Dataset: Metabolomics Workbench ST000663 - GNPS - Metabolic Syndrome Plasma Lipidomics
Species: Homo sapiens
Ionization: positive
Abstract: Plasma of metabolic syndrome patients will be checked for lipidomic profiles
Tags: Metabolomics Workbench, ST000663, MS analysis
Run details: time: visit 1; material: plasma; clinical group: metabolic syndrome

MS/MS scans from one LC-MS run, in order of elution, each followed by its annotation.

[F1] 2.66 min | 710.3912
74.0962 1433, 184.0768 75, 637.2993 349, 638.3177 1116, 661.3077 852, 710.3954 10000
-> Not annotated.

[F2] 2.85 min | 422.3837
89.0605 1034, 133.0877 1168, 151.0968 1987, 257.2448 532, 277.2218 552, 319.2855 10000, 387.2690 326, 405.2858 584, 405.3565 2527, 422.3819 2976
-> Ion C23H52NO5+, likely [M+NH4]+ of C23H48O5; structure open. Estimated probability 0.96.

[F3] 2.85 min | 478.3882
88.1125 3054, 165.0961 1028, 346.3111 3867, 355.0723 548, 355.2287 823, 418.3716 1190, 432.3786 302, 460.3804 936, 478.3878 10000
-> Composition C29H52NO4+; not identified further. Estimated probability 0.97.

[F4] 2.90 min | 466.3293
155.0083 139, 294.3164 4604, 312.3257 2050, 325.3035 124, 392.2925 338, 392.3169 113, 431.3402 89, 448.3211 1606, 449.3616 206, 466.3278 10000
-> Ion C23H49NO6P+, likely [M+H]+ of C23H48NO6P; structure open. Class: Glycerophospholipids. Estimated probability 0.98.

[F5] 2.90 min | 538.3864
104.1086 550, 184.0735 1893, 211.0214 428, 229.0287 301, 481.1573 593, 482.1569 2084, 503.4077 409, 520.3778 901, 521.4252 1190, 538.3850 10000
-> [M+H]+ of LPC 19:0, C27H56NO7P (rule-based lipid annotation).

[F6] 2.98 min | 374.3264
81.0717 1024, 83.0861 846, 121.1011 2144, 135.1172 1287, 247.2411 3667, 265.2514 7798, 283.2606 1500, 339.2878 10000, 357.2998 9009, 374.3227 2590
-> Lipid MG 18:1 (C21H40O4, [M+NH4]+); chains and positions are not fixed. Estimated probability 0.91.

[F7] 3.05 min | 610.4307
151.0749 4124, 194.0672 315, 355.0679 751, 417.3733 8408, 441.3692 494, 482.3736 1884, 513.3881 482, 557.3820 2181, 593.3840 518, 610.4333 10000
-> Ion C34H60NO8+, likely [M+NH4]+ of C34H56O8; structure open. Class: Prenol lipids. Estimated probability 0.98.
Candidates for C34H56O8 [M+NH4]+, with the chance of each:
Cc1c(OC2OC(C(=O)O)C(O)C(O)C2O)cc2c(c1C)OC(C)(CCCC(C)CCCC(C)CCCC(C)C)CC2 (in silico), p=19%
not listed, p=81%

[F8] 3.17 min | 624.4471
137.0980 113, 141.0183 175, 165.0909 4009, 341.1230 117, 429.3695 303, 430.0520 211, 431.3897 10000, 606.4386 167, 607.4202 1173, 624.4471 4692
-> Composition C35H62NO8+; not identified further. Class: Prenol lipids. Estimated probability 1.00.

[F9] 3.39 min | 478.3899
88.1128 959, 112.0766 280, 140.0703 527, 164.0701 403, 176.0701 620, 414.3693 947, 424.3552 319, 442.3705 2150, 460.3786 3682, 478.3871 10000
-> Composition C29H52NO4+; not identified further. Estimated probability 0.99.

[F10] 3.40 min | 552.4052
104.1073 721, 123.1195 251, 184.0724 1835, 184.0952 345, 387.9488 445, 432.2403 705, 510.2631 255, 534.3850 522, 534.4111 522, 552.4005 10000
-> Fragments are those of a lysophosphatidylcholine. Mass fits LPC 20:0, C28H58NO7P, as [M+H]+.

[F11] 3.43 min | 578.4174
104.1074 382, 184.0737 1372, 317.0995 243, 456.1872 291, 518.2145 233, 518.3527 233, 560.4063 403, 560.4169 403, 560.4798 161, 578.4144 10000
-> Level 3: LPC 22:1 | C30H60NO7P | [M+H]+.

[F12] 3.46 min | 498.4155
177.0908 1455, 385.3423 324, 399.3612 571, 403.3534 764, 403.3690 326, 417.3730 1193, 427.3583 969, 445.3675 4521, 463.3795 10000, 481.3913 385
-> Ion C29H56NO5+, likely [M+NH4]+ of C29H52O5; structure open. Estimated probability 0.97.

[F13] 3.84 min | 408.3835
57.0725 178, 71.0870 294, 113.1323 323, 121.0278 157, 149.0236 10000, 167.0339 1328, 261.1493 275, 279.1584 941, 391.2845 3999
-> Not annotated.

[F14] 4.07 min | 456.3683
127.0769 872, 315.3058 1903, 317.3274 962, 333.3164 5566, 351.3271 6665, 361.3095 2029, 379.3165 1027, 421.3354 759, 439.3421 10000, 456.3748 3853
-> Ion C26H50NO5+, likely [M+NH4]+ of C26H46O5; structure open. Estimated probability 0.97.
Candidates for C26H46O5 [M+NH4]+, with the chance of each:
CCCCCCCCCCCCCCCCCC=C1CC(CO)(COC(C)=O)OC1=O, p=46%
not listed, p=54%

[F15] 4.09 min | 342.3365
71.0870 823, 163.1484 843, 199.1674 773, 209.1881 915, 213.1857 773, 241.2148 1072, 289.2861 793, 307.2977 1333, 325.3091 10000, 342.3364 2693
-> Composition C21H44NO2+; not identified further. Estimated probability 0.98.
Candidates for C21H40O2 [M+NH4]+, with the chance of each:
10-[(1R,2S)-2-octylcyclopropyl]decanoic acid, CCCCCCCCC1CC1CCCCCCCCCC(=O)O, p=11%
CCCCCCC1CC1CCCCCCCCCCCC(=O)O (in silico), p=5%
not listed, p=84%

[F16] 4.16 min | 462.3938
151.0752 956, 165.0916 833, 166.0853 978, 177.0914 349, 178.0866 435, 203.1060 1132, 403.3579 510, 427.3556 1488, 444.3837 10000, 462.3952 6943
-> Tentative composition C29H52NO3+. Estimated probability 0.67.

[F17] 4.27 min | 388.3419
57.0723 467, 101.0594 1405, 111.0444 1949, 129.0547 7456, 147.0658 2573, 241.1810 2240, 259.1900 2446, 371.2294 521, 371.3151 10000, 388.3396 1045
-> Composition C22H46NO4+; not identified further. Class: Fatty Acyls. Estimated probability 1.00.

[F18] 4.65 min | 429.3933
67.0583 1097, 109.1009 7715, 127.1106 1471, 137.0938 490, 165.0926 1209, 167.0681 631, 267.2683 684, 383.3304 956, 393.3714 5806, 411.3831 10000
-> Ion C26H53O4+, likely [M+H]+ of C26H52O4; structure open. Class: Fatty Acyls. Estimated probability 0.98.

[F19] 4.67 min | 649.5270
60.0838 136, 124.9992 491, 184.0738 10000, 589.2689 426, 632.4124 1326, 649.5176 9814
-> SM 30:0;O2, C35H73N2O6P, [M+H]+; sphingomyelin by its class-specific fragments. Only the total of carbons and double bonds is known.

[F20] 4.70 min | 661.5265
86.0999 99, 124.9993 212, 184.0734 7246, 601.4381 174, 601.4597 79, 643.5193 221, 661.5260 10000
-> [M+H]+ of SM 31:1;O2, C36H73N2O6P (rule-based lipid annotation).

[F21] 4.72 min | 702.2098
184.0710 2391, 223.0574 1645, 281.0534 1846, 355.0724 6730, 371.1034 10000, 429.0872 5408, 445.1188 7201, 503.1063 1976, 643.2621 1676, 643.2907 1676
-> Not annotated.

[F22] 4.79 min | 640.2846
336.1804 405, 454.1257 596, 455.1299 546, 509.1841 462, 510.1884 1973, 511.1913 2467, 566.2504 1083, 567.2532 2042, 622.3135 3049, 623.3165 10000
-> No annotation.

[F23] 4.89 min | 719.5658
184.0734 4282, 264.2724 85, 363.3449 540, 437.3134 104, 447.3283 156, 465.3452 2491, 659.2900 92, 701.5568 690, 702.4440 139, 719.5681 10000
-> Ion C39H80N2O7P+, likely [M+H]+ of C39H79N2O7P; structure open. Estimated probability 0.91.

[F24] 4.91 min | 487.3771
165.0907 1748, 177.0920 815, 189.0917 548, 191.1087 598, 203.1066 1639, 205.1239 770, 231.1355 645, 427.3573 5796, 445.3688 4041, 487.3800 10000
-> Composition C31H51O4+; not identified further. Class: Prenol lipids. Estimated probability 1.00.

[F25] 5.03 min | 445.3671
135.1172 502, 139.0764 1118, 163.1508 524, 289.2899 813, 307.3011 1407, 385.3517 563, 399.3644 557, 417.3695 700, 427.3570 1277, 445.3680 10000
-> Composition C29H49O3+; not identified further. Estimated probability 0.96.

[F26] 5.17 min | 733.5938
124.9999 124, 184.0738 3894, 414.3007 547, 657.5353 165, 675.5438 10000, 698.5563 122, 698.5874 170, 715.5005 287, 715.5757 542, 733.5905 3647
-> No annotation.

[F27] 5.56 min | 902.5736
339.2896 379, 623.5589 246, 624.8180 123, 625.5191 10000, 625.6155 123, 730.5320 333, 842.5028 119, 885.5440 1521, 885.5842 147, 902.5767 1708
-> Fragments are those of a phosphatidylinositol. Mass fits PI 38:5, C47H81O13P, as [M+NH4]+. Only the total of carbons and double bonds is known.

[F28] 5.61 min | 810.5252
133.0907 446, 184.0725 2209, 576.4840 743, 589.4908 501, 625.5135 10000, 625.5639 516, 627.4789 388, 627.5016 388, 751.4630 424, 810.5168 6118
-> Lipid: PS 38:5 (C44H76NO10P, [M+H]+).

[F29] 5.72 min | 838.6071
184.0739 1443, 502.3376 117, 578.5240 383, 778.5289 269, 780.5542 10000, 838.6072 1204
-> Unassigned.

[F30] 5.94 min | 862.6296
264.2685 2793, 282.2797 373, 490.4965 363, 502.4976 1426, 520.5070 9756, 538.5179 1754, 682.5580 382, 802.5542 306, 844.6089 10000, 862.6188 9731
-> C46H87NO13, seen as [M+H]+: Hex2Cer 18:1;O2/16:0. Double-bond positions are not determined. (dihexosylceramide)

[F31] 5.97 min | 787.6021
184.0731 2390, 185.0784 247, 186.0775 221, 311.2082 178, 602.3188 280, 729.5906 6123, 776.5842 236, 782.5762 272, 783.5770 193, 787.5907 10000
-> Unknown.

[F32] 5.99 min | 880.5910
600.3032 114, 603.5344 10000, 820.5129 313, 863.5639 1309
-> Ion C45H87NO13P+, likely [M+NH4]+ of C45H83O13P; structure open. Estimated probability 1.00.

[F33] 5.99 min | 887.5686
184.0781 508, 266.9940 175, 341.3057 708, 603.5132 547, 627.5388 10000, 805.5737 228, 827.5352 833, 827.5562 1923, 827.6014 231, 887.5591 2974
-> Ion C47H84O13P+, likely [M+H]+ of C47H83O13P; structure open. Class: Glycerophospholipids. Estimated probability 0.95.

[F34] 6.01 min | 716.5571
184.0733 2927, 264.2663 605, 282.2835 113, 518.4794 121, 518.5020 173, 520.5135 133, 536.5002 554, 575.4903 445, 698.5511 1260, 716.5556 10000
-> Level 3: PC O-32:2 | C40H78NO7P | [M+H]+.

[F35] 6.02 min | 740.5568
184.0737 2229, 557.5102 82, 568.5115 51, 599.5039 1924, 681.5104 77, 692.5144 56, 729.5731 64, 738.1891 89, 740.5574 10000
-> [M+H]+ of PC O-34:4, C42H78NO7P (rule-based lipid annotation).

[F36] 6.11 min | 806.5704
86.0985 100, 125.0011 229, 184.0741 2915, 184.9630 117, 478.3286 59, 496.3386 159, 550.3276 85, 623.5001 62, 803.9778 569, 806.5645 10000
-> phosphatidylcholine; PC 38:6; C46H80NO8P; [M+H]+.

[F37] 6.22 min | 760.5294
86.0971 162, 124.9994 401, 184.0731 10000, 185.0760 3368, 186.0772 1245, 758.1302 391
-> Lipid: PC O-36:8 (C44H74NO7P, [M+H]+).

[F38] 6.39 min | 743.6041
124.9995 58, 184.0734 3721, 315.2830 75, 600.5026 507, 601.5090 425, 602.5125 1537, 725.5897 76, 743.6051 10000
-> Level 3: SM 37:2;O2 | C42H83N2O6P | [M+H]+.
